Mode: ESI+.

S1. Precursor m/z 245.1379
67.054 27 C5H7+
79.054 27 C6H7+
93.070 25 C7H9+
107.049 53 C7H7O+
107.085 25 C8H11+
121.101 72 C9H13+
135.117 59 C10H15+
145.101 69 C11H13+
163.111 100 C11H15O+ (CH6O4 lost)
173.096 67 C12H13O+ (H8O4 lost)
175.030 67
180.025 25
191.107 29 C12H15O2+ (3 H2O lost)
227.127 31 C12H19O4+ (H2O lost)
Which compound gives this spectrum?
Likely formula C12H20O5 ([M+H]+, ion C12H21O5+). Retention 9.4 min.

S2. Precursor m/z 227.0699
99.969 2
107.049 4 C7H7O+
128.951 3
145.929 6
149.059 6
163.940 6
167.070 13
177.055 3
181.049 3
186.221 10
199.075 100 C13H11O2+ (CO lost)
200.079 7
227.070 24 C14H11O3+ precursor
Best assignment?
The ion is C14H11O3+. Retention 9.4 min.

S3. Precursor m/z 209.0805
55.018 52 C3H3O+
59.049 43 C3H7O+
84.960 91
101.060 20 C5H9O2+
103.054 24 C8H7+
107.049 24 C7H7O+
121.065 51 C8H9O+ (C3H4O3 lost)
125.986 21
131.049 24 C9H7O+ (C2H6O3 lost)
145.028 37 C9H5O2+ (C2H8O2 lost)
149.060 69 C9H9O2+ (C2H4O2 lost)
177.054 100 C10H9O3+ (CH4O lost)
191.070 55 C11H11O3+ (H2O lost)
209.081 53 C11H13O4+ precursor
What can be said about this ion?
The ion is C11H13O4+. Retention 9.5 min.
Candidates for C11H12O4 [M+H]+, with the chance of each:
- Sinapaldehyde, COc1cc(C=CC=O)cc(OC)c1O 0.19
- Methyl ferulate, COC(=O)C=Cc1ccc(O)c(OC)c1 0.06
- something else 0.75

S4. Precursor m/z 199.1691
67.054 27 C5H7+
69.070 100 C5H9+
74.096 52
81.070 37 C6H9+
93.070 28 C7H9+
95.086 39 C7H11+
96.961 49
107.085 22 C8H11+ (C4H12O2 lost)
111.117 43 C8H15+ (C4H8O2 lost)
121.101 29 C9H13+ (C3H10O2 lost)
128.951 54
157.084 20
158.961 24
181.049 63
Best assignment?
Likely formula C12H22O2 ([M+H]+, ion C12H23O2+). Retention 9.7 min.

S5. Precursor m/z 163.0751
55.054 20 C4H7+
57.070 27
73.064 12
89.060 41
103.054 13 C8H7+ (C2H4O2 lost)
105.033 66 C7H5O+ (C3H6O lost)
107.049 31 C7H7O+ (C3H4O lost)
121.064 100 C8H9O+ (C2H2O lost)
123.044 7 C7H7O2+ (C3H4 lost)
131.049 46 C9H7O+ (CH4O lost)
135.043 19 C8H7O2+ (C2H4 lost)
135.080 10 C9H11O+ (CO lost)
145.065 13 C10H9O+ (H2O lost)
163.075 88 C10H11O2+ precursor
What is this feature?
The ion is C10H11O2+. Retention 9.2 min.

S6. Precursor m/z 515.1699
107.049 100 C7H7O+
123.044 19 C7H7O2+
131.049 10 C9H7O+
137.060 50 C8H9O2+
153.054 5 C8H9O3+
186.221 13
243.065 7 C14H11O4+
245.081 6 C14H13O4+
255.066 13 C15H11O4+
255.101 13 C16H15O3+
257.081 13 C15H13O4+
267.064 9 C16H11O4+
269.081 8 C16H13O4+
285.076 11 C16H13O5+
Identity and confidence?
Likely formula C30H26O8 ([M+H]+, ion C30H27O8+). Retention 9.7 min.

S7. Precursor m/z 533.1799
107.049 100 C7H7O+
123.044 30 C7H7O2+
137.023 19 C7H5O3+
137.059 24 C8H9O2+
197.060 13 C13H9O2+
215.069 15 C13H11O3+
225.055 11 C14H9O3+
241.085 9 C15H13O3+
243.064 23 C14H11O4+
244.072 19 C14H12O4+•
245.080 14 C14H13O4+
255.065 13 C15H11O4+
257.081 13 C15H13O4+
269.080 10 C16H13O4+
Best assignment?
Likely formula C30H28O9 ([M+H]+, ion C30H29O9+). Retention 9.4 min.

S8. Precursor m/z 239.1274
59.049 36 C3H7O+
89.060 5 C4H9O2+
103.075 6 C5H11O2+
105.033 100 C7H5O+
107.049 82 C7H7O+
108.052 6
133.065 12 C9H9O+
135.044 6 C8H7O2+
137.060 5 C8H9O2+
147.081 6 C10H11O+ (C3H8O3 lost)
149.060 5 C9H9O2+ (C4H10O2 lost)
151.038 5 C8H7O3+ (C5H12O lost)
163.075 82 C10H11O2+ (C3H8O2 lost)
185.096 7 C13H13O+ (3 H2O lost)
Annotation?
Likely formula C13H18O4 ([M+H]+, ion C13H19O4+). Retention 9.3 min.
Candidates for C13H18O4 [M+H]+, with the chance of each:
- 2-[2-(2-methoxyethoxy)ethoxy]-1-phenylethanone, COCCOCCOCC(=O)c1ccccc1 0.14
- 1-(2-hydroxypropoxy)propan-2-yl benzoate, CC(O)COCC(C)OC(=O)c1ccccc1 0.09
- something else 0.77

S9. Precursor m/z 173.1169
67.054 65 C5H7+
71.049 3
81.070 6 C6H9+ (C3H8O3 lost)
83.085 4 C6H11+ (C3H6O3 lost)
91.054 3
93.070 3
95.085 6 C7H11+ (C2H6O3 lost)
109.101 100 C8H13+ (CH2O2 + H2O lost)
110.104 7
111.080 3
119.085 6 C9H11+ (3 H2O lost)
132.003 9
137.096 4 C9H13O+ (2 H2O lost)
155.107 7 C9H15O2+ (H2O lost)
What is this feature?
The ion is C9H17O3+. Retention 9.7 min.

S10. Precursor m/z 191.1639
57.070 16 C4H9+
59.049 100 C3H7O+
67.054 5 C5H7+
73.065 13 C4H9O+
101.060 19 C5H9O2+ (C5H14O lost)
105.963 11
107.049 14
108.904 5
109.101 9 C8H13+ (C2H10O3 lost)
133.065 4
145.065 6
149.023 12
150.026 9
173.096 5
What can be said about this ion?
Likely formula C10H22O3 ([M+H]+, ion C10H23O3+). Retention 9.5 min.
Candidates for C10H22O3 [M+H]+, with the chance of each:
- 1-(1-butoxypropan-2-yloxy)propan-2-ol, CCCCOCC(C)OCC(C)O 0.17
- 3-(3-butoxypropoxy)propan-1-ol, CCCCOCCCOCCCO (in silico) 0.03
- something else 0.80

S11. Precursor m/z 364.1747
77.038 2
95.049 38 C6H7O+
107.049 41 C7H7O+
121.064 13 C8H9O+
123.044 100 C7H7O2+
133.065 2
137.060 7 C8H9O2+
145.065 4 C10H9O+
147.044 34 C9H7O2+
163.075 4
167.071 4 C9H11O3+
Annotation?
Likely formula C19H22O6 ([M+NH4]+, ion C19H26NO6+). Retention 9.5 min.

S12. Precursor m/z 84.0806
51.992 11
55.054 24 C4H7+ (CH3N lost)
56.049 54 C3H6N+ (C2H4 lost)
63.949 10
64.985 10
84.081 100 C5H10N+ precursor
Identity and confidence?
Likely formula C5H9N ([M+H]+, ion C5H10N+). Retention 9.6 min.
Candidates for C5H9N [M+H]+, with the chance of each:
- Pentanenitrile, CCCCC#N 0.38
- 2-methyl-1-azabicyclo[1.1.1]pentane, CC1C2CN1C2 0.11
- 3-methyl-1-azabicyclo[2.1.0]pentane, CC1CN2CC12 0.10
- something else 0.41

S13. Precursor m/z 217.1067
69.070 11 C5H9+
83.049 22 C5H7O+
89.059 7 C4H9O2+
95.049 10 C6H7O+
101.060 10 C5H9O2+
111.044 50 C6H7O2+
111.116 7 C8H15+
123.044 46 C7H7O2+ (C3H10O3 lost)
141.054 33 C7H9O3+ (C3H8O2 lost)
155.070 100 C8H11O3+ (C2H6O2 lost)
156.073 8
173.081 84 C8H13O4+ (C2H4O lost)
199.096 10 C10H15O4+ (H2O lost)
217.106 70 C10H17O5+ precursor
Identity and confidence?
The ion is C10H17O5+. May be an in-source fragment. Retention 9.2 min.

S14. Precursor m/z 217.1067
55.054 3
69.070 13 C5H9+
83.049 22 C5H7O+
101.060 11 C5H9O2+
111.044 51 C6H7O2+
111.117 6 C8H15+
133.028 3
155.070 100 C8H11O3+ (C2H6O2 lost)
165.009 15
173.081 75 C8H13O4+ (C2H4O lost)
174.014 3
174.084 3
199.096 8 C10H15O4+ (H2O lost)
217.106 64 C10H17O5+ precursor
Identity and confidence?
The ion is C10H17O5+. Retention 9.6 min.

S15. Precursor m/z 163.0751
55.054 8 C4H7+
57.070 12
73.065 3
83.085 2
89.059 19
103.054 20 C8H7+ (C2H4O2 lost)
105.033 32 C7H5O+ (C3H6O lost)
107.049 32 C7H7O+ (C3H4O lost)
121.065 7 C8H9O+ (C2H2O lost)
131.049 81 C9H7O+ (CH4O lost)
132.052 7
135.044 30 C8H7O2+ (C2H4 lost)
145.065 11 C10H9O+ (H2O lost)
163.075 100 C10H11O2+ precursor
Identity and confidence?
The ion is C10H11O2+. Retention 9.4 min.

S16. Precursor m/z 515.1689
107.049 100 C7H7O+
123.044 29 C7H7O2+
137.060 85 C8H9O2+
197.060 13 C13H9O2+
215.070 15 C13H11O3+
225.055 14 C14H9O3+
243.065 19 C14H11O4+
244.072 15 C14H12O4+•
245.080 6 C14H13O4+
255.065 28 C15H11O4+
255.101 28 C16H15O3+
257.081 22 C15H13O4+
269.080 16 C16H13O4+
285.075 17 C16H13O5+
Identity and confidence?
Likely formula C30H26O8 ([M+H]+, ion C30H27O8+). Retention 9.3 min.

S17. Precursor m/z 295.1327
107.049 15 C7H7O+
115.039 5 C5H7O3+
121.028 4
129.018 4
131.085 15 C10H11+
133.065 13 C9H9O+
141.070 5 C11H9+
144.057 6
157.049 18
157.065 5 C11H9O+
159.080 100 C11H11O+
160.084 6
183.080 4 C13H11O+
277.121 4 C19H17O2+ (H2O lost)
Identity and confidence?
The ion is C19H19O3+. Retention 9.4 min.
Candidates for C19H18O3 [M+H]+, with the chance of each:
- O=C(CCC=CC=Cc1ccc(O)cc1)c1ccc(O)cc1 (in silico) 0.19
- something else 0.81

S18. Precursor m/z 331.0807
91.054 55 C7H7+
98.984 20
107.049 14 C7H7O+
133.064 4 C9H9O+
137.059 6 C8H9O2+
149.023 26 C8H5O3+
149.059 23 C9H9O2+
177.055 9 C10H9O3+
270.051 3
271.059 5 C15H11O5+ (C2H4O2 lost)
298.047 20 C16H10O6+•
299.055 12 C16H11O6+ (CH4O lost)
316.057 24 C16H12O7+•
331.080 100 C17H15O7+ precursor
Annotation?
The ion is C17H15O7+. Retention 9.2 min.

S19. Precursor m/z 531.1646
107.049 28 C7H7O+
123.044 39 C7H7O2+
135.044 17 C8H7O2+
137.023 13 C7H5O3+
137.060 100 C8H9O2+
149.059 7 C9H9O2+
161.060 5 C10H9O2+
243.066 5 C14H11O4+
245.081 6 C14H13O4+
255.065 7 C15H11O4+
267.064 3
269.081 6 C16H13O4+
271.096 8 C16H15O4+
279.065 3
What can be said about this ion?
The ion is C30H27O9+. Another ion of the same compound would help confirm this. Retention 9.6 min.

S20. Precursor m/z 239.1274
59.049 11 C3H7O+
67.054 6 C5H7+
105.033 27 C7H5O+
107.049 100 C7H7O+
108.052 7
121.065 13 C8H9O+
135.044 26 C8H7O2+
157.064 11 C11H9O+ (C2H10O3 lost)
159.081 6 C11H11O+ (C2H8O3 lost)
163.075 23 C10H11O2+ (C3H8O2 lost)
175.111 27 C12H15O+ (CH2O2 + H2O lost)
185.096 58 C13H13O+ (3 H2O lost)
186.099 6
203.106 21 C13H15O2+ (2 H2O lost)
What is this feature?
Likely formula C13H18O4 ([M+H]+, ion C13H19O4+). Retention 9.2 min.

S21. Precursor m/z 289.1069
107.049 11 C7H7O+
119.085 4 C9H11+
121.065 15 C8H9O+
123.044 43 C7H7O2+
141.054 5 C7H9O3+
147.044 18 C9H7O2+
149.060 100 C9H9O2+
150.064 4
153.054 19 C8H9O3+
165.018 4
179.070 30 C10H11O3+
243.065 15 C14H11O4+ (C2H6O lost)
271.059 4
271.096 4
Best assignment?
Likely formula C16H16O5 ([M+H]+, ion C16H17O5+). Retention 9.5 min.

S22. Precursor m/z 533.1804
75.026 7
107.049 100 C7H7O+
108.052 6
123.044 23 C7H7O2+
137.023 6 C7H5O3+
137.059 30 C8H9O2+
138.063 8
153.054 6 C8H9O3+
231.066 7 C13H11O4+
243.065 5 C14H11O4+
245.081 4
255.065 6 C15H11O4+
257.081 6 C15H13O4+
353.101 11 C20H17O6+
Identity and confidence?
Likely formula C30H28O9 ([M+H]+, ion C30H29O9+). Retention 9.6 min.

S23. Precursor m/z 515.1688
107.049 100 C7H7O+
123.044 48 C7H7O2+
137.023 6 C7H5O3+
137.059 67 C8H9O2+
149.059 9 C9H9O2+
225.055 7 C14H9O3+
243.066 9 C14H11O4+
245.080 11 C14H13O4+
255.064 10 C15H11O4+
255.101 8 C16H15O3+
257.080 10 C15H13O4+
267.064 8 C16H11O4+
269.081 8 C16H13O4+
285.076 8 C16H13O5+
Which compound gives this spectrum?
Likely formula C30H26O8 ([M+H]+, ion C30H27O8+). Retention 9.5 min.

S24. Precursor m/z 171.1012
55.054 76 C4H7+
67.054 20 C5H7+
69.070 29 C5H9+
79.054 31 C6H7+ (C3H8O3 lost)
81.070 22 C6H9+ (C3H6O3 lost)
83.085 26 C6H11+ (C3H4O3 lost)
93.070 10 C7H9+ (C2H6O3 lost)
97.101 100 C7H13+ (C2H2O3 lost)
107.085 34 C8H11+ (CH2O2 + H2O lost)
111.080 6 C7H11O+ (C2H4O2 lost)
125.096 22 C8H13O+ (CH2O2 lost)
130.966 8
153.090 8 C9H13O2+ (H2O lost)
171.099 19
Identity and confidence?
The ion is C9H15O3+. Retention 9.4 min.

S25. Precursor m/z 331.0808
91.054 97 C7H7+
98.984 45
107.049 100 C7H7O+
121.065 54 C8H9O+
123.044 21 C7H7O2+
133.065 47 C9H9O+
137.060 21 C8H9O2+
139.039 22 C7H7O3+
149.023 54 C8H5O3+
149.059 39 C9H9O2+
151.039 10 C8H7O3+
165.055 23 C9H9O3+
271.060 35 C15H11O5+ (C2H4O2 lost)
331.082 27 C17H15O7+ precursor
What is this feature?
The ion is C17H15O7+. Retention 9.4 min.

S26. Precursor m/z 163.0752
57.070 2
89.060 3
105.033 5 C7H5O+ (C3H6O lost)
107.049 1
117.070 11 C9H9+ (CH2O2 lost)
127.054 3 C10H7+ (2 H2O lost)
131.049 1
145.065 63 C10H9O+ (H2O lost)
146.068 6
155.060 2
163.075 100 C10H11O2+ precursor
What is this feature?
The ion is C10H11O2+. Retention 9.6 min.

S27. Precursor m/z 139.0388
55.055 5 C4H7+ (C3O3 lost)
56.965 22
65.038 4 C5H5+ (C2H2O3 lost)
69.070 3
83.049 7 C5H7O+ (C2O2 lost)
83.085 5
93.033 7 C6H5O+ (CH2O2 lost)
93.070 6
95.049 4 C6H7O+ (CO2 lost)
98.961 11
111.044 55 C6H7O2+ (CO lost)
116.972 3
121.101 4
139.039 100 C7H7O3+ precursor
Which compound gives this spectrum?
The ion is C7H7O3+. Retention 9.2 min.

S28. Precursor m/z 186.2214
57.070 39 C4H9+
69.045 3
71.085 21 C5H11+
81.069 2
85.101 7 C6H13+
93.070 3
95.085 2
123.117 3
145.065 21
159.080 6
159.117 2
167.099 2
169.158 2
186.221 100 C12H28N+ precursor
What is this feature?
The ion is C12H28N+. Retention 9.7 min.

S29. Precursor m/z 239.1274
59.049 20 C3H7O+
105.033 57 C7H5O+
107.049 100 C7H7O+
108.052 11
133.065 17 C9H9O+
135.080 10 C9H11O+
145.064 24 C10H9O+ (C3H10O3 lost)
163.075 76 C10H11O2+ (C3H8O2 lost)
173.059 16 C11H9O2+ (C2H10O2 lost)
191.070 79 C11H11O3+ (C2H8O lost)
193.050 14
195.101 21 C11H15O3+ (C2H4O lost)
205.086 11 C12H13O3+ (CH6O lost)
223.097 18 C12H15O4+ (CH4 lost)
What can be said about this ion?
Likely formula C13H18O4 ([M+H]+, ion C13H19O4+). Retention 9.5 min.

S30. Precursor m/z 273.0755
107.049 9 C7H7O+
123.044 9 C7H7O2+
137.023 14 C7H5O3+
137.059 21
147.043 10 C9H7O2+
199.075 100 C13H11O2+ (C2H2O3 lost)
200.079 12
227.070 94 C14H11O3+ (CH2O2 lost)
228.074 10
229.085 9
255.065 31 C15H11O4+ (H2O lost)
273.076 5 C15H13O5+ precursor
Identity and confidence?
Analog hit: Dihydrorobinetin | O=C1c2ccc(O)cc2OC(c2cc(O)c(O)c(O)c2)C1O | [M+H]+ | delta -31.9898 | -O2. That gives C15H12O5 ([M+H]+). Treat the relationship as a lead only. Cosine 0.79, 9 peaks. Retention 9.4 min.

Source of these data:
Listed for the study as a whole: Aspergillaceae sp., Meruliaceae sp.
Instrument: Q Exactive Plus
Study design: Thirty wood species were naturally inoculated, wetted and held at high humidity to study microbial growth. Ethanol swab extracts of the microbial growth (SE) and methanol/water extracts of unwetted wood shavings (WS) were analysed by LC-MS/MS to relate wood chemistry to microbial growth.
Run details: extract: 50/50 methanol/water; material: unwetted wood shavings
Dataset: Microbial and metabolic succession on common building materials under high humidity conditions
